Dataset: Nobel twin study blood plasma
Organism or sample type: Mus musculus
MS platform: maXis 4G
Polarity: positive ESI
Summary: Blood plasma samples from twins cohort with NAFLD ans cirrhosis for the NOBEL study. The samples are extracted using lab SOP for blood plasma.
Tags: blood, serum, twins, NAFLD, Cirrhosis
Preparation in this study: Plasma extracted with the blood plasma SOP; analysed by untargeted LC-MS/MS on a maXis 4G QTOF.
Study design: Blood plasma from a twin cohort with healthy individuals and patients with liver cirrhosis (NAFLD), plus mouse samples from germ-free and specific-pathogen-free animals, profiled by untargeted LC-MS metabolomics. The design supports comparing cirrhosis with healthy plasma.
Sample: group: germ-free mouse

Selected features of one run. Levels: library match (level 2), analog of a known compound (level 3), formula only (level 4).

dict(spectrumId=1, precMz=220.1189, charge="1+", retentionTimeS=164, mass_to_charge=[85.0696,90.0561,95.0486,98.0239,102.0565,103.0757,113.0584,116.0351,117.0383,123.0816,124.0754,130.0834,132.9349,141.0555,142.0907,148.0960,151.0778,156.0993,174.1141,174.1326,174.9143,178.1175,184.0974,198.9019,202.1086,204.1154,215.9388,220.1201], h=[4,48,5,2,2,4,4,15,3,3,9,2,3,2,4,3,3,2,4,4,2,3,28,3,29,2,3,100], annotation=["","C3H8NO2+ (loss of C6H10O3)","","C4H4NO2+ (loss of C5H14O3)","","C5H11O2+ (loss of C4H7NO3)","","C4H6NO3+ (loss of C5H12O2)","","C8H11O+ (loss of CH7NO4)","C7H10NO+ (loss of C2H8O4)","","","C7H9O3+ (loss of C2H9NO2)","","","","","C8H16NO3+ (loss of CH2O2)","","","","C9H14NO3+ (loss of 2 H2O)","","C9H16NO4+ (loss of H2O)","","","C9H18NO5+ precursor"])
Result: C9H17NO5, seen as [M+H]+; assigned to pantothenic acid, CC(C)(CO)C(O)C(=O)NCCC(=O)O. Class: Organooxygen compounds. (p = 0.91).
Structure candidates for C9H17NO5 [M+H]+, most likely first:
pantothenic acid, CC(C)(CO)C(O)C(=O)NCCC(=O)O: 0.91
other: 0.09

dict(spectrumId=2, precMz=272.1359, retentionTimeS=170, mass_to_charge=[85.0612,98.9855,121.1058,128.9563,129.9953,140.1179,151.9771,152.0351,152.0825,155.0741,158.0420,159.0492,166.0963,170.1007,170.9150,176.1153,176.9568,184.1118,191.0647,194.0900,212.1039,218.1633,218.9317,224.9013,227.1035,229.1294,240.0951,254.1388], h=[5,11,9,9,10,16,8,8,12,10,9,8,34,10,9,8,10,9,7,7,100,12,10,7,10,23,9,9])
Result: Not annotated.

dict(spectrumId=3, precMz=205.0976, charge="1+", retentionTimeS=170, mass_to_charge=[118.0670,119.0710,132.0819,144.0794,146.0608,147.0651,159.0929,170.0596,188.0717,189.0760,205.0966], h=[6,3,7,10,39,6,5,8,100,7,17], annotation=["","","C9H10N+ (loss of C2H3NO2)","","C9H8NO+ (loss of C2H5NO)","","C10H11N2+ (loss of CH2O2)","","C11H10NO2+ (loss of NH3)","","C11H13N2O2+ precursor"])
Result: Tryptophan, C11H12N2O2, [M+H]+, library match (level 2). SMILES NC(Cc1c[nH]c2ccccc12)C(=O)O The isomer O=C(O)CNCc1c[nH]c2ccccc12 fits about as well. (Indoles and derivatives)

dict(spectrumId=4, precMz=205.0979, charge="1+", retentionTimeS=174, mass_to_charge=[118.0658,132.0813,143.0730,144.0811,146.0605,147.0641,159.0927,170.0613,188.0716,189.0747,205.0974], h=[13,5,4,10,38,4,7,5,100,9,10], annotation=["C8H8N+ (loss of C3H5NO2)","C9H10N+ (loss of C2H3NO2)","","C10H10N+ (loss of CH3NO2)","C9H8NO+ (loss of C2H5NO)","","C10H11N2+ (loss of CH2O2)","C11H8NO+ (loss of H2O + NH3)","C11H10NO2+ (loss of NH3)","","C11H13N2O2+ precursor"])
Result: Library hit: Tryptophan; C11H12N2O2; [M+H]+; NC(Cc1c[nH]c2ccccc12)C(=O)O. The spectrum does not separate it from O=C(O)CNCc1c[nH]c2ccccc12. Compound class: Indoles and derivatives.

dict(spectrumId=5, precMz=409.1861, charge="1+", retentionTimeS=175, mass_to_charge=[118.0651,132.0817,136.0627,146.0614,150.0635,159.0929,172.0644,184.0741,188.0705,189.0732,205.0968,206.0989,209.0942,245.0842,279.1235,301.0761], h=[12,6,11,31,5,5,3,6,100,20,74,15,3,3,3,3], annotation=["C8H8N+","C9H10N+","","C9H8NO+","","C10H11N2+","","","C9H8N4O+•","","","","","","",""])
Result: Ion formula C22H25N4O4+; adduct and structure open. Class: Indoles and derivatives. (p = 0.99)

dict(spectrumId=6, precMz=279.1342, charge="1+", retentionTimeS=182, mass_to_charge=[91.0547,114.0563,116.0713,117.0761,119.0520,120.0793,132.0645,136.0760,137.0771,149.0242,185.0998,190.1126,217.0977,262.1083,279.1349], h=[4,4,100,6,14,11,7,77,10,5,3,4,3,7,45], annotation=["C7H7+ (loss of C7H12N2O4)","C5H8NO2+ (loss of C9H11NO2)","C5H10NO2+ (loss of C9H9NO2)","","","","","C8H10NO+ (loss of C6H9NO3)","","C8H5O3+ (loss of C6H14N2O)","","","","C14H16NO4+ (loss of NH3)","C14H19N2O4+ precursor"])
Result: Tentative: tyrosyl-proline (C14H18N2O4, [M+H]+), NC(Cc1ccc(O)cc1)C(=O)N1CCCC1C(=O)O, or a close isomer. Belongs to Organic acids and derivatives / Carboxylic acids and derivatives.

dict(spectrumId=7, precMz=261.1451, charge="1+", retentionTimeS=189, mass_to_charge=[84.0455,86.0977,87.1000,130.0513,132.1031,133.1067,169.0837,184.0966,198.1123,199.1158,200.0950,215.1379,242.1397,243.1344,244.1195,245.1242,261.1441], h=[20,52,7,15,100,8,4,4,19,4,11,4,15,7,21,5,94], annotation=["C4H6NO+ (loss of C7H15NO4)","C5H12N+ (loss of C6H9NO5)","","C5H8NO3+ (loss of C6H13NO2)","C6H14NO2+ (loss of C5H7NO3)","","C4H13N2O5+ (loss of C7H8)","","","","","","","C11H19N2O4+ (loss of H2O)","C11H18NO5+ (loss of NH3)","","C11H21N2O5+ precursor"])
Result: Formula C11H20N2O5, ion [M+H]+. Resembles gamma-Glutamylleucine (CC(C)CC(N=C(O)CCC(N)C(=O)O)C(=O)O) but not peak for peak; possibly an isomer. Class: Carboxylic acids and derivatives.

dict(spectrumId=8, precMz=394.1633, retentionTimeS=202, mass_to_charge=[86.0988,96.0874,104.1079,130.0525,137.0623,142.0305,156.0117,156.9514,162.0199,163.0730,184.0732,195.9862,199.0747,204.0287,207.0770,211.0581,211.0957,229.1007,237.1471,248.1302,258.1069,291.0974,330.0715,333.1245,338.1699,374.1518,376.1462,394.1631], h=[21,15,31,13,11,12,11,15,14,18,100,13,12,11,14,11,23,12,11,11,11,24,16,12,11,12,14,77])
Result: Unassigned.

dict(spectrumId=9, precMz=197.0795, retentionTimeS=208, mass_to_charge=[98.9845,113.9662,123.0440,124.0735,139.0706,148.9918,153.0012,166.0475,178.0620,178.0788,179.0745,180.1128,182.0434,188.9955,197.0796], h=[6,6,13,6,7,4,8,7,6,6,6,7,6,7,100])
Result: Unassigned.

dict(spectrumId=10, precMz=383.1382, charge="1+", retentionTimeS=209, mass_to_charge=[84.0451,111.0546,126.0236,127.0328,130.0501,136.0640,154.0500,166.1328,177.0302,185.0574,185.0982,186.0239,190.0806,209.0770,220.1022,231.0461,233.0621,234.0567,262.0675,280.0756,307.0824,308.0838,339.1480,340.1522,341.1549,355.0773,381.1408,383.1403], h=[14,12,5,6,22,6,7,5,7,4,8,4,5,7,4,5,4,5,7,18,14,7,100,25,10,7,5,30], annotation=["C4H6NO+","","","","C5H8NO3+","","C7H8NO3+","","C8H5N2O3+","","C10H14FO2+ (loss of C9H7N2NaO2)","","","C15H10F+ (loss of C4H11N2NaO4)","","","","C12H9FNO3+ (loss of C7H12NNaO)","C17H9FNO+ (loss of C2H12NNaO3)","","C16H14NNaO4+•","","C18H21FN2NaO2+ (loss of CO2)","","","","","C19H21FN2NaO4+ precursor"])
Result: C19H21FN2O4, seen as [M+Na]+; assigned to nadifloxacin, CC1CCc2c(N3CCC(O)CC3)c(F)cc3c(=O)c(C(=O)O)cn1c23. Class: Quinolines and derivatives. (p = 1.00).
Structure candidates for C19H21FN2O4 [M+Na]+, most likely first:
nadifloxacin, CC1CCc2c(N3CCC(O)CC3)c(F)cc3c(=O)c(C(=O)O)cn1c23: 1.00
other: 0.00

dict(spectrumId=11, precMz=289.1398, charge="1+", retentionTimeS=215, mass_to_charge=[76.0397,81.0377,86.0972,87.0968,88.0392,98.0274,116.0354,121.0522,130.0496,132.1018,133.1049,140.0398,155.1225,158.0429,159.0863,163.0709,168.0755,184.1005,185.1040,190.9980,201.1238,202.1283,225.1170,243.1403,247.1313,270.1692,271.1275,289.1371], h=[4,5,100,6,21,5,6,6,14,70,10,4,6,31,5,5,6,5,6,4,48,7,6,13,24,5,11,21], annotation=["","","C5H12N+","","C3H6NO2+","","C4H6NO3+ (loss of C8H15NO3)","","C5H8NO3+ (loss of C7H13NO3)","C6H14NO2+ (loss of C6H7NO4)","","","","","","","","","","","C9H17N2O3+ (loss of C3H4O3)","","","","C10H19N2O5+ (loss of C2H2O)","","",""])
Result: Ion C12H21N2O6+, likely [M+H]+ of C12H20N2O6; structure open. Class: Carboxylic acids and derivatives. (p = 0.94)

dict(spectrumId=12, precMz=290.1599, charge="1+", retentionTimeS=225, mass_to_charge=[85.0299,86.0991,99.1000,101.0595,109.0024,111.0428,112.0482,113.0608,118.0864,129.0539,142.0274,144.1012,148.0866,171.0144,175.1197,205.0977,206.1613,213.0752,231.0848,232.0853,243.0583,247.1366,254.9850,261.0893,264.0904,271.1761,288.1834,290.1591], h=[15,3,1,4,2,8,2,2,3,6,1,3,2,1,4,1,2,9,7,2,1,1,2,2,2,2,2,100], annotation=["","","","C5H9O2+ (loss of C8H15NO4)","","","","C6H9O2+ (loss of C7H15NO4)","C5H12NO2+ (loss of C8H12O4)","","","","","","","","","","","","","","","","","","","C13H24NO6+ precursor"])
Result: Fragments are those of a acylcarnitine. Mass fits CAR 6:1;O2, C13H23NO6, as [M+H]+.

dict(spectrumId=13, precMz=290.1605, charge="1+", retentionTimeS=226, mass_to_charge=[85.0295,86.0983,88.0390,101.0603,111.0436,112.0487,115.0596,127.0429,129.0549,129.0920,130.0583,144.1009,152.0559,152.9696,158.0657,174.0556,175.0841,175.1198,187.1065,188.0889,213.0761,214.0831,224.1605,231.0876,245.1129,263.1149,272.0214,290.1606], h=[33,3,2,7,11,2,2,2,9,2,2,2,2,2,2,2,2,3,2,2,9,3,2,7,2,2,2,100], annotation=["C4H5O2+","","C3H6NO2+","C5H9O2+ (loss of C8H15NO4)","C6H7O2+ (loss of C7H17NO4)","","","","C6H9O3+ (loss of C7H15NO3)","C7H13O2+ (loss of C6H11NO4)","","","C4H10NO5+ (loss of C9H14O)","","","C10H8NO2+ (loss of C3H16O4)","","","","","C10H13O5+ (loss of C3H11NO)","","","C10H15O6+ (loss of C3H9N)","","","","C13H24NO6+ precursor"])
Result: Ion formula C13H24NO6+; adduct and structure open. Class: Fatty Acyls. (p = 1.00)

dict(spectrumId=14, precMz=161.1294, charge="1+", retentionTimeS=227, mass_to_charge=[84.0816,98.0955,116.1047,130.0868,130.9657,131.0865,143.0689,143.1191,144.1041,161.1293], h=[51,4,4,57,2,2,3,2,4,100], annotation=["C5H10N+ (loss of C2H7NO2)","","","C6H12NO2+ (loss of CH5N)","","","","C7H15N2O+ (loss of H2O)","","C7H17N2O2+ precursor"])
Result: [M+H]+ of N-Methyllysine (C7H16N2O2); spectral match. C(CCCNC)C(N)C(=O)O. (Organic acids and derivatives / Carboxylic acids and derivatives)

dict(spectrumId=15, precMz=290.1601, charge="1+", retentionTimeS=227, mass_to_charge=[82.0674,85.0301,86.0977,101.0607,103.0386,106.0516,109.1029,111.0451,118.0865,129.0536,132.1020,134.0473,137.0444,144.1019,158.0476,175.1196,193.0898,213.0787,218.1676,231.0616,231.0844,240.0647,251.0596,251.1191,270.0676,273.1842,288.1829,290.1602], h=[6,43,9,16,5,6,5,18,24,11,6,5,5,6,8,29,7,21,8,7,6,5,6,5,6,5,8,100], annotation=["","","C5H12N+","C5H9O2+ (loss of C8H15NO4)","C4H7O3+ (loss of C9H17NO3)","","","C6H7O2+ (loss of C7H17NO4)","C5H12NO2+ (loss of C8H12O4)","","C6H14NO2+ (loss of C7H10O4)","","C4H9O5+ (loss of C9H15NO)","C7H14NO2+ (loss of C6H10O4)","","","","","","","","","","","","","","C13H24NO6+ precursor"])
Result: Lipid: CAR 6:1;O2 (C13H23NO6, [M+H]+).

dict(spectrumId=16, precMz=385.1296, charge="1+", retentionTimeS=233, mass_to_charge=[88.0222,99.0459,116.0696,134.0280,136.0251,136.0629,138.0961,148.1114,185.1006,209.0819,209.1174,225.1290,237.1176,250.0784,287.0551,355.0689,385.1329], h=[9,4,3,100,4,87,3,3,3,4,3,3,5,19,3,5,16], annotation=["C3H6NS+","","","C4H8NO2S+","","C5H6N5+","","","","","","","","C12H14N2O2S+•","","","C14H21N6O5S+ precursor"])
Result: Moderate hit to S-adenosylhomocysteine, Nc1ncnc2c1ncn2C1OC(CSCCC(N)C(=O)O)C(O)C1O; C14H20N6O5S as [M+H]+. The formula is firmer than the structure. Belongs to 5-deoxyribonucleosides.

dict(spectrumId=17, precMz=137.0605, charge="1+", retentionTimeS=235, mass_to_charge=[79.0551,81.0347,81.0705,85.0769,91.0575,92.0579,95.0510,95.0856,108.0874,109.0641,117.9606,119.0509,119.0680,137.0605], h=[31,47,10,3,13,3,5,4,2,33,2,2,3,100], annotation=["C6H7+ (loss of C2H2O2)","C5H5O+ (loss of C3H4O)","C6H9+ (loss of C2O2)","","","","","","","","","","","C8H9O2+ precursor"])
Result: Ion formula C8H9O2+; adduct and structure open. May be an in-source fragment. (p = 0.97)

dict(spectrumId=18, precMz=137.0606, charge="1+", retentionTimeS=237, mass_to_charge=[79.0547,81.0344,81.0700,94.0705,95.0831,100.9431,109.0659,113.9675,114.0713,119.0558,120.0428,137.0616], h=[44,51,40,14,4,7,47,5,8,9,7,100], annotation=["C6H7+ (loss of C2H2O2)","C5H5O+ (loss of C3H4O)","C6H9+ (loss of C2O2)","","","","C7H9O+ (loss of CO)","","","","","C8H9O2+ precursor"])
Result: Ion formula C8H9O2+; adduct and structure open. (p = 1.00).
Structure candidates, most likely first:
alpha-Methyl-2-furanacrolein, CC(C=O)=Cc1ccco1 as [M+H]+: 0.12
Furfuryl propionate, CCC(=O)OCc1ccco1 as [M+H-H2O]+: 0.04
3-(3-Furanyl)-2-methyl-2-propenal, CC(C=O)=Cc1ccoc1 as [M+H]+: 0.03
other: 0.81

dict(spectrumId=19, precMz=169.0863, charge="1+", retentionTimeS=237, mass_to_charge=[79.0551,81.0353,81.0712,91.0551,95.0507,101.0609,109.0653,119.0471,137.0606,138.0630,169.0865], h=[5,5,7,9,14,6,25,4,100,4,12], annotation=["C6H7+ (loss of C3H6O3)","","C6H9+ (loss of C3H4O3)","C7H7+ (loss of C2H6O3)","","C5H9O2+ (loss of C4H4O)","C7H9O+ (loss of C2H4O2)","","C8H9O2+ (loss of CH4O)","","C9H13O3+ precursor"])
Result: Ion formula C9H13O3+; adduct and structure open. (p = 0.99)

dict(spectrumId=20, precMz=412.2097, charge="1+", retentionTimeS=240, mass_to_charge=[85.0812,86.0977,104.1079,109.1035,124.9997,166.0609,184.0741,185.0733,229.1411,394.1989,410.1147,412.2101], h=[3,4,42,3,7,3,70,3,3,7,4,100], annotation=["","C5H12N+","C5H14NO+","","C2H6O4P+","","C5H15NO4P+","","","C17H33NO7P+ (loss of H2O)","","C17H35NO8P+ precursor"])
Result: Ion C17H35NO8P+, likely [M+H]+ of C17H34NO8P; structure open. Class: Glycerophospholipids. (p = 0.91)
